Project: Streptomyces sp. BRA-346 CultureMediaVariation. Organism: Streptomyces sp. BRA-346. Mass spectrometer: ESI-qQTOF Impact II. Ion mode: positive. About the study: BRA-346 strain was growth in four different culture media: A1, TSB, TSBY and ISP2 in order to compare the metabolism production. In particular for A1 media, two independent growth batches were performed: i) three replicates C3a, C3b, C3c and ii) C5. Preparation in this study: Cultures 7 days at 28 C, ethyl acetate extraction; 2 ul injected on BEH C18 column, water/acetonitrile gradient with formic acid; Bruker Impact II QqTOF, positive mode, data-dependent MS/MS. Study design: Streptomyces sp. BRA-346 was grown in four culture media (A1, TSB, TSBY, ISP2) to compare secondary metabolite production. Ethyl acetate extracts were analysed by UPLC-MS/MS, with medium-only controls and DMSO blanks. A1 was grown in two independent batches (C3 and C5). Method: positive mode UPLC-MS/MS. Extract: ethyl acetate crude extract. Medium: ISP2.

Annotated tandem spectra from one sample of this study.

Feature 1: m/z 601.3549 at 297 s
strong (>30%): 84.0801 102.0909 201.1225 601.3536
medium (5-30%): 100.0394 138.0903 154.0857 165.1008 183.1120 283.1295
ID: Peaks explained: 201.1225 C9H17N2O3+, 183.1120 C9H15N2O2+, 102.0909 C5H12NO+, 84.0801 C5H10N+. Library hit: deferrioxamine E; C27H48N6O9; [M+H]+; O=C1CCC(=O)N(O)CCCCCNC(=O)CCC(=O)N(O)CCCCCNC(=O)CCC(=O)N(O)CCCCCN1. Compound class: Macrolactams.

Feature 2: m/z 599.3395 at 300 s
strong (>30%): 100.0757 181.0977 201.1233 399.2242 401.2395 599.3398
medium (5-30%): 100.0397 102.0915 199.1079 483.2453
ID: Assigned ions: 401.2395 C18H33N4O6+, 399.2242 C18H31N4O6+, 201.1233 C9H17N2O3+, 199.1079 C9H15N2O3+, 181.0977 C9H13N2O2+, 100.0757 C5H10NO+. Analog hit: desmethylenylnocardamine | O=C1CCC(=O)N(O)CCCCCNC(=O)CCC(=O)N(O)CCCCNC(=O)CCC(=O)N(O)CCCCCN1 | [M+H]+ | delta +12.0000 | +C. (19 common, 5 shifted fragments) So [M+H]+ of C27H46N6O9. The formula is firmer than the structure.

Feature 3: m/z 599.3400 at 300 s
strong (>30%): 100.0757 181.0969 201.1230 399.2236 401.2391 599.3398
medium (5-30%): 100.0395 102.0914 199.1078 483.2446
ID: Main product ions: 401.2391 C18H33N4O6+, 399.2236 C18H31N4O6+, 201.1230 C9H17N2O3+, 100.0757 C5H10NO+. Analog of desmethylenylnocardamine (O=C1CCC(=O)N(O)CCCCCNC(=O)CCC(=O)N(O)CCCCNC(=O)CCC(=O)N(O)CCCCCN1); mass difference +12.0000, +C. (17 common, 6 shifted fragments) Formula C27H46N6O9, [M+H]+. The formula is firmer than the structure.

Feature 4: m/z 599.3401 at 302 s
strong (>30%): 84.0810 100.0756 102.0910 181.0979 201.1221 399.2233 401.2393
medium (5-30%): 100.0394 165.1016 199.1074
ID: Fragments: 401.2393 C18H33N4O6+, 399.2233 C18H31N4O6+, 102.0910 C5H12NO+, 100.0756 C5H10NO+. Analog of desmethylenylnocardamine (O=C1CCC(=O)N(O)CCCCCNC(=O)CCC(=O)N(O)CCCCNC(=O)CCC(=O)N(O)CCCCCN1); mass difference +12.0000, +C. 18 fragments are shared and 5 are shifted. Likely C27H46N6O9, observed as [M+H]+. The link is tentative.

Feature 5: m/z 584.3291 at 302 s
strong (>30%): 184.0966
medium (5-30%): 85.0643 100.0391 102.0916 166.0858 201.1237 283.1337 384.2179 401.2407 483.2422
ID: Fragment formulas: 483.2422 C22H35N4O8+, 401.2407 C18H33N4O6+, 184.0966 C9H14NO3+, 85.0643 C5H9O+. Tentative composition C27H46N5O9+.

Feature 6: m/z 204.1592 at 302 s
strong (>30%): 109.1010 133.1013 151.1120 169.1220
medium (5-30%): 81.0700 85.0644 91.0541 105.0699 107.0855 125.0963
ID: Fragment formulas: 151.1120 C10H15O+, 133.1013 C10H13+, 109.1010 C8H13+. C10H22NO3+; most likely C10H18O3 as [M+NH4]+. No structure assigned.

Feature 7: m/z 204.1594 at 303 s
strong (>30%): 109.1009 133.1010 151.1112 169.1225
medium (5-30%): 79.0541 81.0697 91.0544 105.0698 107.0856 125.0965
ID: Main product ions: 169.1225 C10H17O2+, 151.1112 C10H15O+, 133.1010 C10H13+, 109.1009 C8H13+, 107.0856 C8H11+, 91.0544 C7H7+. C10H22NO3+; most likely C10H18O3 as [M+NH4]+. No structure assigned.

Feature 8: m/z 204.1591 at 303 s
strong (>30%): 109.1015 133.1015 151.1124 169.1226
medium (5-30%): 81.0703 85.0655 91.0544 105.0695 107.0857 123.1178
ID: Assigned ions: 169.1226 C10H17O2+, 151.1124 C10H15O+, 133.1015 C10H13+, 109.1015 C8H13+. C10H22NO3+; most likely C10H18O3 as [M+NH4]+. No structure assigned.

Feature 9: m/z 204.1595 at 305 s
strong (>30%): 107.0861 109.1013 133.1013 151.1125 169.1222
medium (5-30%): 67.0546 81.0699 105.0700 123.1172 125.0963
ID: Peaks explained: 151.1125 C10H15O+, 133.1013 C10H13+. C10H22NO3+; most likely C10H18O3 as [M+NH4]+. No structure assigned.

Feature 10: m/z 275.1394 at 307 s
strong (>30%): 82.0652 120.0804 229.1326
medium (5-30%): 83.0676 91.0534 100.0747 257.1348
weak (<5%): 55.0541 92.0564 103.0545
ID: Assigned ions: 229.1326 C14H17N2O+, 120.0804 C8H10N+, 100.0747 C5H10NO+, 82.0652 C5H8N+. C15H19N2O3+; most likely C15H18N2O3 as [M+H]+. No structure assigned. Class: Carboxylic acids and derivatives.

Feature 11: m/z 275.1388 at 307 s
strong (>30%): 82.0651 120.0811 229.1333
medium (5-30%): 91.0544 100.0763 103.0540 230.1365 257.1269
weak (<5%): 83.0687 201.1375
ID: C15H19N2O3+; most likely C15H18N2O3 as [M+H]+. No structure assigned. Class: Carboxylic acids and derivatives.

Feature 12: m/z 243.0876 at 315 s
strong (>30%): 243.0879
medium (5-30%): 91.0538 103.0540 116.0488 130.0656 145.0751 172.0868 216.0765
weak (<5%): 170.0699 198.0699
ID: The precursor loses CHN (hydrogen cyanide) to 216.0765. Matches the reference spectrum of lumichrome. Formula C12H10N4O2, ion [M+H]+, structure [nH]1c(=O)[nH]c2nc3cc(C)c(C)cc3nc2c1=O. Belongs to Organoheterocyclic compounds / Pteridines and derivatives.

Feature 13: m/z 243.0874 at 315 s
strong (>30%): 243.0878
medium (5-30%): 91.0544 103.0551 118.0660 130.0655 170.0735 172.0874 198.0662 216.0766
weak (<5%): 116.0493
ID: Fragment formulas: 216.0766 C11H10N3O2+, 198.0662 C11H8N3O+, 172.0874 C10H10N3+, 130.0655 C9H8N+, 103.0551 C8H7+, 91.0544 C7H7+. Level 2: lumichrome | C12H10N4O2 | [M+H]+ | Cc1cc2nc3[nH]c(=O)[nH]c(=O)c3nc2cc1C Isomers are not excluded. Belongs to Organoheterocyclic compounds / Pteridines and derivatives.

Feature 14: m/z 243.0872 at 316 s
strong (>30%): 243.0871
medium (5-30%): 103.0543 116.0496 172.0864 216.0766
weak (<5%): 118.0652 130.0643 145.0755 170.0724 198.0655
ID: The precursor loses CHN (hydrogen cyanide) to 216.0766. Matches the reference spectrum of lumichrome. Formula C12H10N4O2, ion [M+H]+, structure Cc1cc2nc3[nH]c(=O)[nH]c(=O)c3nc2cc1C. Isomers are not excluded. Belongs to Organoheterocyclic compounds / Pteridines and derivatives.

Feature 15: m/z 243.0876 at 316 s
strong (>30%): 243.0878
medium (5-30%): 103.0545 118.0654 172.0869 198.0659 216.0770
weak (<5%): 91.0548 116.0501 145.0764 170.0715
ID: Peaks explained: 216.0770 C11H10N3O2+, 172.0869 C10H10N3+, 118.0654 C8H8N+, 103.0545 C8H7+. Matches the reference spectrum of lumichrome. Formula C12H10N4O2, ion [M+H]+, structure Cc1cc2nc3[nH]c(=O)[nH]c(=O)c3nc2cc1C. Class: Organoheterocyclic compounds > Pteridines and derivatives.

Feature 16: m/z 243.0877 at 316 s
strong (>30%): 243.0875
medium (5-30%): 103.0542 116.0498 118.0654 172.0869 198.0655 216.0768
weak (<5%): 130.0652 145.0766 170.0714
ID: Losses: CHN (hydrogen cyanide) to 216.0768. Level 2: lumichrome | C12H10N4O2 | [M+H]+ | Cc1cc2nc3[nH]c(=O)[nH]c(=O)c3nc2cc1C. Class: Pteridines and derivatives.

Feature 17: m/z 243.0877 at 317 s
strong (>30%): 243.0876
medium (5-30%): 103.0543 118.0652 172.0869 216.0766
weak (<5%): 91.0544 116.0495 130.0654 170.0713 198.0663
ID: The precursor loses CHN (hydrogen cyanide) to 216.0766. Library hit: lumichrome; C12H10N4O2; [M+H]+; c1c(C)c(C)cc2nc3[nH]c(=O)[nH]c(=O)c3nc12. (Pteridines and derivatives)

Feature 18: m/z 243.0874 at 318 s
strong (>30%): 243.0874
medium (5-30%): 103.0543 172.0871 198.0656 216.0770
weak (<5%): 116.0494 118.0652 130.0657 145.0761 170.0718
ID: Peaks explained: 216.0770 C11H10N3O2+, 172.0871 C10H10N3+, 103.0543 C8H7+. Level 2: lumichrome | C12H10N4O2 | [M+H]+ | n1c2cc(C)c(C)cc2nc2[nH]c(=O)[nH]c(=O)c12 Regioisomers cannot be ruled out by MS2. Compound class: Organoheterocyclic compounds / Pteridines and derivatives.

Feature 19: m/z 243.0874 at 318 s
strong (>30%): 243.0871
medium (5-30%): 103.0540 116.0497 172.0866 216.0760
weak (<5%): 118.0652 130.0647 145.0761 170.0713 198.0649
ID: Fragment formulas: 216.0760 C11H10N3O2+, 172.0866 C10H10N3+, 145.0761 C9H9N2+, 118.0652 C8H8N+, 116.0497 C8H6N+, 103.0540 C8H7+. lumichrome, C12H10N4O2, [M+H]+, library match (level 2). SMILES Cc1cc2nc3[nH]c(=O)[nH]c(=O)c3nc2cc1C. (Pteridines and derivatives)

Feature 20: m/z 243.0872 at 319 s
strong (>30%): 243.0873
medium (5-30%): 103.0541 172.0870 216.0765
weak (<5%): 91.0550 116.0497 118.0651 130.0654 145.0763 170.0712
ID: Fragments: 216.0765 C11H10N3O2+, 172.0870 C10H10N3+, 103.0541 C8H7+. [M+H]+ of lumichrome (C12H10N4O2); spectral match. c1c(C)c(C)cc2nc3c(=O)[nH]c(=O)[nH]c3nc12. Belongs to Pteridines and derivatives.

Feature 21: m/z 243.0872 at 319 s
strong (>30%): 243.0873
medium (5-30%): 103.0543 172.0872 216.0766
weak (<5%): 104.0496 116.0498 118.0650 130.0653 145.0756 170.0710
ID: Neutral losses: CHN (hydrogen cyanide) to 216.0766. [M+H]+, C12H10N4O2, Cc1cc2nc3[nH]c(=O)[nH]c(=O)c3nc2cc1C, lumichrome [level 2] A positional isomer or stereoisomer could give the same spectrum. Class: Pteridines and derivatives.

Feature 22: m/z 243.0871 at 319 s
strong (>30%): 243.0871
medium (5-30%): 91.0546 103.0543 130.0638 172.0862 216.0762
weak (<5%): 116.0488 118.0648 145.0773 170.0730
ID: Neutral losses: CHN (hydrogen cyanide) to 216.0762. C12H10N4O2, seen as [M+H]+. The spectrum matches lumichrome, O=c1[nH]c(=O)[nH]c2nc3cc(C)c(C)cc3nc12 (MSI level 2). A positional isomer or stereoisomer could give the same spectrum. Class: Organoheterocyclic compounds > Pteridines and derivatives.

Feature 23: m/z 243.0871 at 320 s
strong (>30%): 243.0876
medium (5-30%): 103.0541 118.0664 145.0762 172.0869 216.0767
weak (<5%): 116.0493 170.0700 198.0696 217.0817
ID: The precursor loses CHN (hydrogen cyanide) to 216.0767. lumichrome, C12H10N4O2, [M+H]+, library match (level 2). SMILES Cc1cc2nc3[nH]c(=O)[nH]c(=O)c3nc2cc1C No standard was run, so an isomer is possible. Compound class: Pteridines and derivatives.

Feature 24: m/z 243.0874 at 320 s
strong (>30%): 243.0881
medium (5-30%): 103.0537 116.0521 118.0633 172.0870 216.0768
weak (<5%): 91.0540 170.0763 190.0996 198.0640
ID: Fragments: 216.0768 C11H10N3O2+, 172.0870 C10H10N3+, 103.0537 C8H7+. Tentative: lumichrome (C12H10N4O2, [M+H]+), Cc1cc2nc3[nH]c(=O)[nH]c(=O)c3nc2cc1C, or a close isomer. Compound class: Organoheterocyclic compounds / Pteridines and derivatives.

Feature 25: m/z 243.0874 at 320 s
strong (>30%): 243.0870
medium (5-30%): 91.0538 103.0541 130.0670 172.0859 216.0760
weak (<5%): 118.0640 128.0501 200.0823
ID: Assigned ions: 216.0760 C11H10N3O2+, 172.0859 C10H10N3+, 103.0541 C8H7+. Tentative: lumichrome (C12H10N4O2, [M+H]+), Cc1cc2nc3[nH]c(=O)[nH]c(=O)c3nc2cc1C, or a close isomer. Belongs to Organoheterocyclic compounds / Pteridines and derivatives.

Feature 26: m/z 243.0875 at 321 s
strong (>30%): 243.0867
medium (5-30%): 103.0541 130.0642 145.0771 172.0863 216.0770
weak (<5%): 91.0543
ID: The precursor loses CHN (hydrogen cyanide) to 216.0770. [M+H]+ of C12H10N4O2. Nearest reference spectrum lumichrome, c12nc3cc(C)c(C)cc3nc1[nH]c(=O)[nH]c2=O; the fit is partial, so an isomer is as likely. Compound class: Organoheterocyclic compounds > Pteridines and derivatives.

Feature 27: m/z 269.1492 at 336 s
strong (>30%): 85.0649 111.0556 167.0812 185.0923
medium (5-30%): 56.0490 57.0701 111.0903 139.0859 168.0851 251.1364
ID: Fragment formulas: 185.0923 C8H13N2O3+, 167.0812 C8H11N2O2+, 139.0859 C7H11N2O+, 111.0556 C5H7N2O+, 85.0649 C5H9O+, 57.0701 C4H9+. C13H21N2O4+; most likely C13H20N2O4 as [M+H]+. No structure assigned. Class: Carboxylic acids and derivatives.

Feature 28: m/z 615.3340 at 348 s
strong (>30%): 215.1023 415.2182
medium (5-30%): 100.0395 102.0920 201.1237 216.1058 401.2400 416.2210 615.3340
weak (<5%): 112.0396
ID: Assigned ions: 415.2182 C18H31N4O7+, 215.1023 C9H15N2O4+, 201.1237 C9H17N2O3+, 100.0395 C4H6NO2+. C27H47N6O10+; most likely C27H46N6O10 as [M+H]+. No structure assigned. Class: Macrolactams.

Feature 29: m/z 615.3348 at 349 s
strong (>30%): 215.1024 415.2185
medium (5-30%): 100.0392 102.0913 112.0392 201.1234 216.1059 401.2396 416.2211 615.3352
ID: Main product ions: 415.2185 C18H31N4O7+, 215.1024 C9H15N2O4+, 100.0392 C4H6NO2+. C27H47N6O10+; most likely C27H46N6O10 as [M+H]+. No structure assigned. Class: Macrolactams.

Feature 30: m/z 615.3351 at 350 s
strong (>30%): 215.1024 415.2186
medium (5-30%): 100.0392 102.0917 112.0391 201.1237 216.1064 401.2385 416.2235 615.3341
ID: Peaks explained: 415.2186 C18H31N4O7+, 215.1024 C9H15N2O4+, 100.0392 C4H6NO2+. C27H47N6O10+; most likely C27H46N6O10 as [M+H]+. No structure assigned. Class: Macrolactams.

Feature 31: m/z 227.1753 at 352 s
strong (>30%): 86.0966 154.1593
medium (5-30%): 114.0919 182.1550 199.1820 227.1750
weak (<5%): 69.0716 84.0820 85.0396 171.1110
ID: Fragment formulas: 154.1593 C10H20N+, 86.0966 C5H12N+. The ion is C12H23N2O2+. Class: Carboxylic acids and derivatives.

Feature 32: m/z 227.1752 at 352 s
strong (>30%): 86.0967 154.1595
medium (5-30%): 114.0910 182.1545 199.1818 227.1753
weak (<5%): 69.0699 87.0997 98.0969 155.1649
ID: The ion is C12H23N2O2+. Class: Carboxylic acids and derivatives.

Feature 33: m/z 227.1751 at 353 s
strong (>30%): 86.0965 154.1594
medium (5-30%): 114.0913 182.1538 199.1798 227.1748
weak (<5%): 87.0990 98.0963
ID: Main product ions: 154.1594 C10H20N+, 86.0965 C5H12N+. The ion is C12H23N2O2+. Class: Carboxylic acids and derivatives.

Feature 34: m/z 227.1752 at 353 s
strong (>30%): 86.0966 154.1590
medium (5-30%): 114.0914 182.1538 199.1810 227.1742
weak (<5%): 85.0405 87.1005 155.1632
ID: Peaks explained: 199.1810 C11H23N2O+, 182.1538 C11H20NO+, 154.1590 C10H20N+, 114.0914 C6H12NO+, 86.0966 C5H12N+, 85.0405 C3H5N2O+. The ion is C12H23N2O2+. Class: Carboxylic acids and derivatives.

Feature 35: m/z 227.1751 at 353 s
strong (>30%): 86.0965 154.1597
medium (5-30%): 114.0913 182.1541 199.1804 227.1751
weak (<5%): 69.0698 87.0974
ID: Assigned ions: 199.1804 C11H23N2O+, 182.1541 C11H20NO+, 154.1597 C10H20N+, 114.0913 C6H12NO+, 86.0965 C5H12N+. The ion is C12H23N2O2+. Class: Carboxylic acids and derivatives.

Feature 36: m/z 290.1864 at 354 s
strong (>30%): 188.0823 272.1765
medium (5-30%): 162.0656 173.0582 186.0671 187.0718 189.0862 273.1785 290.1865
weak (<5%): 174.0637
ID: Fragments: 272.1765 C16H22N3O+, 188.0823 C10H10N3O+. Tentative composition C16H24N3O2+.

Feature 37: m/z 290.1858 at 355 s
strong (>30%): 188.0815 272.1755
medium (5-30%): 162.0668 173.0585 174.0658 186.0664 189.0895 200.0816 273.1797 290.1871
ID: Fragment formulas: 272.1755 C16H22N3O+, 188.0815 C10H10N3O+, 174.0658 C9H8N3O+, 162.0668 C8H8N3O+. Tentative composition C16H24N3O2+.

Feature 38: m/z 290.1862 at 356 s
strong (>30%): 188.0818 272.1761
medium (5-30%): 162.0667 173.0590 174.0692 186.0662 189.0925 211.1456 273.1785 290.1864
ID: Peaks explained: 272.1761 C16H22N3O+, 188.0818 C10H10N3O+, 173.0590 C11H9O2+, 162.0667 C8H8N3O+. Tentative composition C16H24N3O2+.
